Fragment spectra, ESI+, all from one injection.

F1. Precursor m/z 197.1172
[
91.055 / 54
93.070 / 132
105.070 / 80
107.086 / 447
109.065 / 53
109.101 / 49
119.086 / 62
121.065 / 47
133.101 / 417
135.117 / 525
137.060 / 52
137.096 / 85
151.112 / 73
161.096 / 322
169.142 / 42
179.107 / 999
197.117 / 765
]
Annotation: Neutral formula C11H16O3 ([M+H]+); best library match Loliolide, SMILES CC1(C)CC(O)CC2(C)OC(=O)C=C12. Class: Benzofurans. tR 4.2 min.
Annotated peaks: m/z 197.117 C11H17O3+ (precursor); m/z 179.107 C11H15O2+ (H2O lost); m/z 161.096 C11H13O+ (2 H2O lost); m/z 151.112 C10H15O+ (CH2O2 lost); m/z 137.096 C9H13O+ (C2H4O2 lost); m/z 137.060 C8H9O2+ (C3H8O lost); m/z 135.117 C10H15+ (CH2O3 lost); m/z 133.101 C10H13+ (CH2O2 + H2O lost); m/z 121.065 C8H9O+ (C3H8O2 lost); m/z 119.086 C9H11+ (C2H6O3 lost); m/z 109.101 C8H13+ (C3H4O3 lost); m/z 109.065 C7H9O+ (C4H8O2 lost); m/z 107.086 C8H11+ (C3H6O3 lost); m/z 105.070 C8H9+ (C3H8O3 lost); m/z 93.070 C7H9+; m/z 91.055 C7H7+

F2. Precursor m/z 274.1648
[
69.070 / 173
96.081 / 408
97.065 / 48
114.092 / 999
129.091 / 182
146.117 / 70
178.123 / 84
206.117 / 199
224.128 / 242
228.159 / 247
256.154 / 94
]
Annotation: The ion is C13H24NO5+. Likely class: Fatty Acyls. tR 4.2 min.
Annotated peaks: m/z 256.154 C13H22NO4+ (H2O lost); m/z 228.159 C12H22NO3+ (CH2O2 lost); m/z 224.128 C12H18NO3+ (CH6O2 lost); m/z 206.117 C12H16NO2+ (CH8O3 lost); m/z 178.123 C11H16NO+ (C2H8O4 lost); m/z 146.117 C7H16NO2+; m/z 129.091 C7H13O2+; m/z 114.092 C6H12NO+; m/z 97.065 C6H9O+; m/z 96.081 C6H10N+; m/z 69.070 C5H9+

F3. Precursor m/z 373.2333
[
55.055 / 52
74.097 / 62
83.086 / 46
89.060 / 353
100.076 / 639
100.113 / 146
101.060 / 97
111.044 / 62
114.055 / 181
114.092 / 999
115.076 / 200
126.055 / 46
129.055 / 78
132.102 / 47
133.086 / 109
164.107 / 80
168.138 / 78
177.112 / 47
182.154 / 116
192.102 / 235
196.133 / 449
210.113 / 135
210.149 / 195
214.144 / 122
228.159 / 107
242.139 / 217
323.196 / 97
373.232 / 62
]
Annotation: The ion is C18H33N2O6+. tR 4.3 min.
Annotated peaks: m/z 373.232 C18H33N2O6+ (precursor); m/z 242.139 C12H20NO4+; m/z 228.159 C12H22NO3+; m/z 214.144 C11H20NO3+; m/z 210.149 C12H20NO2+; m/z 210.113 C11H16NO3+; m/z 196.133 C11H18NO2+; m/z 192.102 C11H14NO2+; m/z 182.154 C11H20NO+; m/z 177.112 C8H17O4+; m/z 168.138 C10H18NO+; m/z 164.107 C10H14NO+; m/z 133.086 C6H13O3+; m/z 132.102 C6H14NO2+; m/z 129.055 C6H9O3+; m/z 126.055 C6H8NO2+; m/z 115.076 C6H11O2+; m/z 114.092 C6H12NO+; m/z 114.055 C5H8NO2+; m/z 111.044 C6H7O2+; m/z 101.060 C5H9O2+; m/z 100.113 C6H14N+; m/z 100.076 C5H10NO+; m/z 89.060 C4H9O2+; m/z 83.086 C6H11+; m/z 74.097 C4H12N+; m/z 55.055 C4H7+

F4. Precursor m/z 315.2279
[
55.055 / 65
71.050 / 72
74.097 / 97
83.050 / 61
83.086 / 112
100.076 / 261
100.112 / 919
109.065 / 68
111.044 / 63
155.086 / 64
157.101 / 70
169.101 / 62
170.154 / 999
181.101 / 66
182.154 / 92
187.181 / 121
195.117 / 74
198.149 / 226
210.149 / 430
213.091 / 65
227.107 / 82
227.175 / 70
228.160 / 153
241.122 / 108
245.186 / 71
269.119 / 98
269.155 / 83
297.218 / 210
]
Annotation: Ion C16H31N2O4+, likely [M+H]+ of C16H30N2O4; structure open. tR 4.3 min.
Annotated peaks: m/z 297.218 C16H29N2O3+ (H2O lost); m/z 245.186 C12H25N2O3+ (C4H6O lost); m/z 228.160 C12H22NO3+ (C4H9NO lost); m/z 227.175 C12H23N2O2+ (C4H8O2 lost); m/z 210.149 C12H20NO2+; m/z 198.149 C11H20NO2+; m/z 187.181 C10H23N2O+; m/z 182.154 C11H20NO+; m/z 170.154 C10H20NO+; m/z 169.101 C13H13+; m/z 157.101 C12H13+; m/z 155.086 C12H11+; m/z 111.044 C6H7O2+; m/z 109.065 C7H9O+; m/z 100.112 C6H14N+; m/z 100.076 C5H10NO+; m/z 83.086 C6H11+; m/z 83.050 C5H7O+; m/z 74.097 C4H12N+; m/z 71.050 C4H7O+; m/z 55.055 C4H7+

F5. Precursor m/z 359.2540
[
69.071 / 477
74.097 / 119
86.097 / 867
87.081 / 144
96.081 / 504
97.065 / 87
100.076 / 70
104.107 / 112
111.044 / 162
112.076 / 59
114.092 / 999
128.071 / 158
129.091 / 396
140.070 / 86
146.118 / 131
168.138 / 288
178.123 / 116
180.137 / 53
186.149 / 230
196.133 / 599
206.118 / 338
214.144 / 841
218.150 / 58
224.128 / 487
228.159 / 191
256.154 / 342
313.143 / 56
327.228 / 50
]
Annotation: The ion is C18H35N2O5+. Likely class: Fatty Acyls. tR 4.3 min.
Annotated peaks: m/z 327.228 C17H31N2O4+ (CH4O lost); m/z 256.154 C13H22NO4+; m/z 228.159 C12H22NO3+; m/z 214.144 C11H20NO3+; m/z 196.133 C11H18NO2+; m/z 186.149 C10H20NO2+; m/z 178.123 C11H16NO+; m/z 168.138 C10H18NO+; m/z 146.118 C7H16NO2+; m/z 140.070 C7H10NO2+; m/z 129.091 C7H13O2+; m/z 128.071 C6H10NO2+; m/z 114.092 C6H12NO+; m/z 112.076 C6H10NO+; m/z 111.044 C6H7O2+; m/z 104.107 C5H14NO+; m/z 100.076 C5H10NO+; m/z 97.065 C6H9O+; m/z 96.081 C6H10N+; m/z 87.081 C5H11O+; m/z 86.097 C5H12N+; m/z 74.097 C4H12N+; m/z 69.071 C5H9+

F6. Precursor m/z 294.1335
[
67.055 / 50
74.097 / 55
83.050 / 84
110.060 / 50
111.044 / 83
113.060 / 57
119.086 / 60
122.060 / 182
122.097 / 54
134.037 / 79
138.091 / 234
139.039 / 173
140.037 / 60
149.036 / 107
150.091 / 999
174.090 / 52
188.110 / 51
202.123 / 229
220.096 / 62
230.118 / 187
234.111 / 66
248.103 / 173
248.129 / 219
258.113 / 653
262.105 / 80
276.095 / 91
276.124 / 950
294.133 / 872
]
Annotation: Ion C15H20NO5+, likely [M+H]+ of C15H19NO5; structure open. tR 4.3 min.
Annotated peaks: m/z 294.133 C15H20NO5+ (precursor); m/z 276.124 C15H18NO4+ (H2O lost); m/z 258.113 C15H16NO3+ (2 H2O lost); m/z 248.129 C14H18NO3+ (CH2O2 lost); m/z 230.118 C14H16NO2+ (CH2O2 + H2O lost); m/z 202.123 C13H16NO+ (C2H4O4 lost); m/z 150.091 C9H12NO+; m/z 139.039 C7H7O3+; m/z 138.091 C8H12NO+; m/z 122.097 C8H12N+; m/z 122.060 C7H8NO+; m/z 119.086 C9H11+; m/z 113.060 C6H9O2+; m/z 111.044 C6H7O2+; m/z 110.060 C6H8NO+; m/z 83.050 C5H7O+; m/z 74.097 C4H12N+; m/z 67.055 C5H7+

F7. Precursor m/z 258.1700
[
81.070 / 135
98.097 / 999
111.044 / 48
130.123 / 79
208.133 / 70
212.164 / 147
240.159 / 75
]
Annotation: The ion is C13H24NO4+. tR 4.4 min.
Annotated peaks: m/z 240.159 C13H22NO3+ (H2O lost); m/z 212.164 C12H22NO2+ (CH2O2 lost); m/z 208.133 C12H18NO2+ (CH6O2 lost); m/z 130.123 C7H16NO+; m/z 111.044 C6H7O2+; m/z 98.097 C6H12N+; m/z 81.070 C6H9+

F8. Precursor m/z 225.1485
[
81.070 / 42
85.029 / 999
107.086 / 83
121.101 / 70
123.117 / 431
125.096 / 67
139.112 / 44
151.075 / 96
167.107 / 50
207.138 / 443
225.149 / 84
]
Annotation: The ion is C13H21O3+. tR 4.4 min.
Annotated peaks: m/z 225.149 C13H21O3+ (precursor); m/z 207.138 C13H19O2+ (H2O lost); m/z 167.107 C10H15O2+ (C3H6O lost); m/z 151.075 C9H11O2+ (C4H10O lost); m/z 139.112 C9H15O+ (C4H6O2 lost); m/z 125.096 C8H13O+; m/z 123.117 C9H15+; m/z 121.101 C9H13+; m/z 107.086 C8H11+; m/z 85.029 C4H5O2+; m/z 81.070 C6H9+

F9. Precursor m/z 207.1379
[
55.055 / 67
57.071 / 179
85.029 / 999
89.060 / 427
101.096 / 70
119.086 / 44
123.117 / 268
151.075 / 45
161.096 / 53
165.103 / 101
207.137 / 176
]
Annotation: The ion is C13H19O2+. tR 4.4 min.
Annotated peaks: m/z 207.137 C13H19O2+ (precursor); m/z 161.096 C11H13O+ (C2H6O lost); m/z 151.075 C9H11O2+ (C4H8 lost); m/z 123.117 C9H15+ (C4H4O2 lost); m/z 119.086 C9H11+ (C4H8O2 lost); m/z 101.096 C6H13O+; m/z 85.029 C4H5O2+; m/z 57.071 C4H9+; m/z 55.055 C4H7+

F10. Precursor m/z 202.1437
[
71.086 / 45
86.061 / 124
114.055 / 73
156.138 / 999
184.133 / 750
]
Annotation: Ion C10H20NO3+, likely [M+H]+ of C10H19NO3; structure open. Likely class: Fatty Acyls. tR 4.5 min.
Annotated peaks: m/z 184.133 C10H18NO2+ (H2O lost); m/z 156.138 C9H18NO+ (CH2O2 lost); m/z 114.055 C5H8NO2+ (C5H12O lost); m/z 86.061 C4H8NO+; m/z 71.086 C5H11+
Ranked candidates for C10H19NO3 [M+H]+: 5-oxo-5-(pentylamino)pentanoic acid, CCCCCNC(=O)CCCC(=O)O: 7%; 5-(3-methylbutylamino)-5-oxopentanoic acid, CC(C)CCNC(=O)CCCC(=O)O: 4%; none of these: 89%

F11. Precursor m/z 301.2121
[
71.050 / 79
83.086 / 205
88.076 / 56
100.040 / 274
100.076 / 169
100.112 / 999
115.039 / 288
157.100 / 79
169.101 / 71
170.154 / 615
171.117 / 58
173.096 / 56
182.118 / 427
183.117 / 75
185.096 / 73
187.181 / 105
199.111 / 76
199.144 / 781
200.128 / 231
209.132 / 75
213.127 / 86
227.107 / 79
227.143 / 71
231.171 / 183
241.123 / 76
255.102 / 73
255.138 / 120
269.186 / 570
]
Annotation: Ion C15H29N2O4+, likely [M+H]+ of C15H28N2O4; structure open. tR 4.5 min.
Annotated peaks: m/z 269.186 C14H25N2O3+ (CH4O lost); m/z 231.171 C11H23N2O3+ (C4H6O lost); m/z 200.128 C10H18NO3+; m/z 199.144 C10H19N2O2+; m/z 187.181 C10H23N2O+; m/z 183.117 C14H15+; m/z 182.118 C10H16NO2+; m/z 173.096 C12H13O+; m/z 171.117 C13H15+; m/z 170.154 C10H20NO+; m/z 169.101 C13H13+; m/z 115.039 C5H7O3+; m/z 100.112 C6H14N+; m/z 100.076 C5H10NO+; m/z 100.040 C4H6NO2+; m/z 88.076 C4H10NO+; m/z 83.086 C6H11+; m/z 71.050 C4H7O+

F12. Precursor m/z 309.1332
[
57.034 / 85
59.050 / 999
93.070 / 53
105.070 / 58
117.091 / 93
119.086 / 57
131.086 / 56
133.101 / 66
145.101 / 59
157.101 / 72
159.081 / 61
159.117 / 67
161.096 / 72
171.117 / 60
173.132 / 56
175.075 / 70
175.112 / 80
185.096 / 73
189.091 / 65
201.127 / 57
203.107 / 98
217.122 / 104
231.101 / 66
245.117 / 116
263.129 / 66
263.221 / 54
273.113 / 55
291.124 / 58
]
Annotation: Ion C16H21O6+, likely [M+H]+ of C16H20O6; structure open. tR 4.5 min.
Annotated peaks: m/z 291.124 C16H19O5+ (H2O lost); m/z 273.113 C16H17O4+ (2 H2O lost); m/z 263.129 C15H19O4+ (CH2O2 lost); m/z 245.117 C15H17O3+ (CH2O2 + H2O lost); m/z 231.101 C14H15O3+ (C2H6O3 lost); m/z 217.122 C14H17O2+ (C2H4O4 lost); m/z 203.107 C13H15O2+; m/z 189.091 C12H13O2+; m/z 185.096 C13H13O+; m/z 175.112 C12H15O+; m/z 175.075 C11H11O2+; m/z 173.132 C13H17+; m/z 171.117 C13H15+; m/z 161.096 C11H13O+; m/z 159.117 C12H15+; m/z 159.081 C11H11O+; m/z 157.101 C12H13+; m/z 145.101 C11H13+; m/z 133.101 C10H13+; m/z 131.086 C10H11+; m/z 119.086 C9H11+; m/z 117.091 C6H13O2+; m/z 105.070 C8H9+; m/z 93.070 C7H9+; m/z 59.050 C3H7O+; m/z 57.034 C3H5O+

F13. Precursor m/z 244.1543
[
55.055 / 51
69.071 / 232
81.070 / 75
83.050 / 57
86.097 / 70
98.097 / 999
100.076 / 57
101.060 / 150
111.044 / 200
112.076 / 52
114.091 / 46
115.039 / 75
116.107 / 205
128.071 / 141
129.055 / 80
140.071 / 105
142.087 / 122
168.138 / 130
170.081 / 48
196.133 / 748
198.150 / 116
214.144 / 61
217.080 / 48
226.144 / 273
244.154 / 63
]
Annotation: The ion is C12H22NO4+. tR 4.6 min.
Annotated peaks: m/z 244.154 C12H22NO4+ (precursor); m/z 226.144 C12H20NO3+ (H2O lost); m/z 214.144 C11H20NO3+ (CH2O lost); m/z 198.150 C11H20NO2+ (CH2O2 lost); m/z 196.133 C11H18NO2+ (CH4O2 lost); m/z 170.081 C8H12NO3+ (C4H10O lost); m/z 168.138 C10H18NO+ (C2H4O3 lost); m/z 142.087 C7H12NO2+; m/z 140.071 C7H10NO2+; m/z 129.055 C6H9O3+; m/z 128.071 C6H10NO2+; m/z 116.107 C6H14NO+; m/z 115.039 C5H7O3+; m/z 114.091 C6H12NO+; m/z 112.076 C6H10NO+; m/z 111.044 C6H7O2+; m/z 101.060 C5H9O2+; m/z 100.076 C5H10NO+; m/z 98.097 C6H12N+; m/z 86.097 C5H12N+; m/z 83.050 C5H7O+; m/z 81.070 C6H9+; m/z 69.071 C5H9+; m/z 55.055 C4H7+

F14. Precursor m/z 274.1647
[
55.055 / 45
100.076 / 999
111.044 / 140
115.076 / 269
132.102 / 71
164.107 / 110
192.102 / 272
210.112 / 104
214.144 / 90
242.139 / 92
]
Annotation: The ion is C13H24NO5+. Likely class: Fatty Acyls. tR 4.7 min.
Annotated peaks: m/z 242.139 C12H20NO4+ (CH4O lost); m/z 214.144 C11H20NO3+ (C2H4O2 lost); m/z 210.112 C11H16NO3+ (C2H8O2 lost); m/z 192.102 C11H14NO2+ (C2H10O3 lost); m/z 164.107 C10H14NO+; m/z 132.102 C6H14NO2+; m/z 115.076 C6H11O2+; m/z 111.044 C6H7O2+; m/z 100.076 C5H10NO+; m/z 55.055 C4H7+

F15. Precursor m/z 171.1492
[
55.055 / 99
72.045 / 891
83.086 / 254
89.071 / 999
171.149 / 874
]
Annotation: Ion C9H19N2O+, likely [M+H]+ of C9H18N2O; structure open. tR 4.7 min.
Annotated peaks: m/z 171.149 C9H19N2O+ (precursor); m/z 89.071 C3H9N2O+ (C6H10 lost); m/z 83.086 C6H11+ (C3H8N2O lost); m/z 72.045 C3H6NO+ (C6H13N lost); m/z 55.055 C4H7+
Ranked candidates for C9H18N2O [M+H]+: 3-Cyclohexyl-1,1-dimethylurea, CN(C)C(=O)NC1CCCCC1: 14%; none of these: 86%

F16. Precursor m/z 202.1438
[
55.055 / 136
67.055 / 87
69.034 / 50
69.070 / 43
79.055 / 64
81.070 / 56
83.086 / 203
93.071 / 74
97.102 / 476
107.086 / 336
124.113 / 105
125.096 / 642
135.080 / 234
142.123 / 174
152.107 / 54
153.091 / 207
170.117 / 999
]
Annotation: Ion C10H20NO3+, likely [M+H]+ of C10H19NO3; structure open. Likely class: Fatty Acyls. tR 4.8 min.
Annotated peaks: m/z 170.117 C9H16NO2+ (CH4O lost); m/z 153.091 C9H13O2+ (CH7NO lost); m/z 152.107 C9H14NO+ (CH6O2 lost); m/z 142.123 C8H16NO+ (C2H4O2 lost); m/z 135.080 C9H11O+ (CH9NO2 lost); m/z 125.096 C8H13O+ (C2H7NO2 lost); m/z 124.113 C8H14N+ (C2H6O3 lost); m/z 107.086 C8H11+ (C2H9NO3 lost); m/z 97.102 C7H13+; m/z 93.071 C7H9+; m/z 83.086 C6H11+; m/z 81.070 C6H9+; m/z 79.055 C6H7+; m/z 69.070 C5H9+; m/z 69.034 C4H5O+; m/z 67.055 C5H7+; m/z 55.055 C4H7+
Ranked candidates for C10H19NO3 [M+H]+: methyl 9-amino-9-oxononanoate, COC(=O)CCCCCCCC(N)=O: 42%; 10-amino-10-oxodecanoic acid, NC(=O)CCCCCCCCC(=O)O: 3%; 8-amino-3,6-dimethyl-8-oxooctanoic acid, CC(CCC(C)CC(=O)O)CC(N)=O: 3%; none of these: 52%

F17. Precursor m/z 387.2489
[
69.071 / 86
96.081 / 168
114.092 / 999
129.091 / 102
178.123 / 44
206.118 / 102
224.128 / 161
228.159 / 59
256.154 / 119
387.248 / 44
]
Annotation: Ion C19H35N2O6+, likely [M+H]+ of C19H34N2O6; structure open. tR 4.8 min.
Annotated peaks: m/z 387.248 C19H35N2O6+ (precursor); m/z 256.154 C13H22NO4+; m/z 228.159 C12H22NO3+; m/z 224.128 C12H18NO3+; m/z 206.118 C12H16NO2+; m/z 178.123 C11H16NO+; m/z 129.091 C7H13O2+; m/z 114.092 C6H12NO+; m/z 96.081 C6H10N+; m/z 69.071 C5H9+

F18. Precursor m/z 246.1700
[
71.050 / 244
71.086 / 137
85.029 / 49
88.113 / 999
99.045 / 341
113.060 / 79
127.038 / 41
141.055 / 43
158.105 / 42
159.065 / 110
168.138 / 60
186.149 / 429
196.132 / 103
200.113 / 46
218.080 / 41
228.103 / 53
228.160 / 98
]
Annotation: The ion is C12H24NO4+. tR 4.9 min.
Annotated peaks: m/z 228.160 C12H22NO3+ (H2O lost); m/z 186.149 C10H20NO2+ (C2H4O2 lost); m/z 168.138 C10H18NO+ (C2H6O3 lost); m/z 159.065 C7H11O4+ (C5H13N lost); m/z 127.038 C6H7O3+; m/z 113.060 C6H9O2+; m/z 99.045 C5H7O2+; m/z 88.113 C5H14N+; m/z 85.029 C4H5O2+; m/z 71.086 C5H11+; m/z 71.050 C4H7O+

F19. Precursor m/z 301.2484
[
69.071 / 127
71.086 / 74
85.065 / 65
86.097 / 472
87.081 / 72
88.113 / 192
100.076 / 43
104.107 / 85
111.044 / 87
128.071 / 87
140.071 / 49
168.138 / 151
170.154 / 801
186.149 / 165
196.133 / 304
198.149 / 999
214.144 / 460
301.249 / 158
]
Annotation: The ion is C16H33N2O3+. Likely class: Fatty Acyls. tR 4.9 min.
Annotated peaks: m/z 301.249 C16H33N2O3+ (precursor); m/z 214.144 C11H20NO3+ (C5H13N lost); m/z 198.149 C11H20NO2+; m/z 186.149 C10H20NO2+; m/z 170.154 C10H20NO+; m/z 168.138 C10H18NO+; m/z 140.071 C7H10NO2+; m/z 128.071 C6H10NO2+; m/z 111.044 C6H7O2+; m/z 104.107 C5H14NO+; m/z 100.076 C5H10NO+; m/z 88.113 C5H14N+; m/z 87.081 C5H11O+; m/z 86.097 C5H12N+; m/z 85.065 C5H9O+; m/z 71.086 C5H11+; m/z 69.071 C5H9+

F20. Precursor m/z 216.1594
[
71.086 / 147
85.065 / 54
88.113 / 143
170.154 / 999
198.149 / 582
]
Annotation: Ion C11H22NO3+, likely [M+H]+ of C11H21NO3; structure open. Likely class: Fatty Acyls. tR 4.9 min.
Annotated peaks: m/z 198.149 C11H20NO2+ (H2O lost); m/z 170.154 C10H20NO+ (CH2O2 lost); m/z 88.113 C5H14N+; m/z 85.065 C5H9O+; m/z 71.086 C5H11+
Ranked candidates for C11H21NO3 [M+H]+: 6-oxo-6-(pentylamino)hexanoic acid, CCCCCNC(=O)CCCCC(=O)O: 39%; 6-(3-methylbutylamino)-6-oxohexanoic acid, CC(C)CCNC(=O)CCCCC(=O)O: 19%; 6-(2-methylbutylamino)-6-oxohexanoic acid, CCC(C)CNC(=O)CCCCC(=O)O: 9%; none of these: 33%

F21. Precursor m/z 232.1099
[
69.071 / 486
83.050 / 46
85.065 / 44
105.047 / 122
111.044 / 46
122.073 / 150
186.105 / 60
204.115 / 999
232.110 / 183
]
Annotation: The ion is C11H19ClNO2+. tR 4.9 min.
Annotated peaks: m/z 232.110 C11H19ClNO2+ (precursor); m/z 204.115 C10H19ClNO+ (CO lost); m/z 186.105 C10H17ClN+ (CH2O2 lost); m/z 122.073 C5H13ClN+; m/z 111.044 C6H7O2+; m/z 105.047 C5H10Cl+; m/z 85.065 C5H9O+; m/z 83.050 C5H7O+; m/z 69.071 C5H9+

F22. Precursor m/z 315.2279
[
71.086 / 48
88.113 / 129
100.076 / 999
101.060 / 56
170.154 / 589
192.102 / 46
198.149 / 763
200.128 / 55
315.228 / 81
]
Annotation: Ion C16H31N2O4+, likely [M+H]+ of C16H30N2O4; structure open. tR 5.0 min.
Annotated peaks: m/z 315.228 C16H31N2O4+ (precursor); m/z 200.128 C10H18NO3+; m/z 198.149 C11H20NO2+; m/z 170.154 C10H20NO+; m/z 101.060 C5H9O2+; m/z 100.076 C5H10NO+; m/z 88.113 C5H14N+; m/z 71.086 C5H11+
Ranked candidates for C16H30N2O4 [M+H]+: CCCCCNC(=O)CCCCC(=O)NCCCCC(=O)O (in silico): 11%; none of these: 89%

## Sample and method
Source given for the study: environmental samples
Mass spectrometer: Q Exactive
Preparation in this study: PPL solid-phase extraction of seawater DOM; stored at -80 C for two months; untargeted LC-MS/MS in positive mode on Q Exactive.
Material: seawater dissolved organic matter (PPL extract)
Setting: shipboard incubation experiment
Method: LC-MS/MS positive mode, Q Exactive
Data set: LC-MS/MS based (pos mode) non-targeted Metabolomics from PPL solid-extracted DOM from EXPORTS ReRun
